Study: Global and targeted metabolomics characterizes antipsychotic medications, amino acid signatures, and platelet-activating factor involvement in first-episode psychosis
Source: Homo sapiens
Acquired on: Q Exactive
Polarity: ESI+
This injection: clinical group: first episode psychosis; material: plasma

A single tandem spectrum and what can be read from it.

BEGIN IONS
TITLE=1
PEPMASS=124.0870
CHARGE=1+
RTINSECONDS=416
55.0546 100 C4H7+ (C2H3N3 lost)
56.9651 32
97.1011 27
67.0543 14 C5H7+ (CH3N3 lost)
69.0701 14 C5H9+ (CHN3 lost)
79.0545 13
81.0698 13
65.0389 10 C5H5+ (CH5N3 lost)
95.0493 9
55.0183 9
53.0024 7
60.9580 7
97.0075 7
100.0242 6
END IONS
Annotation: Composition C6H10N3+; not identified further.
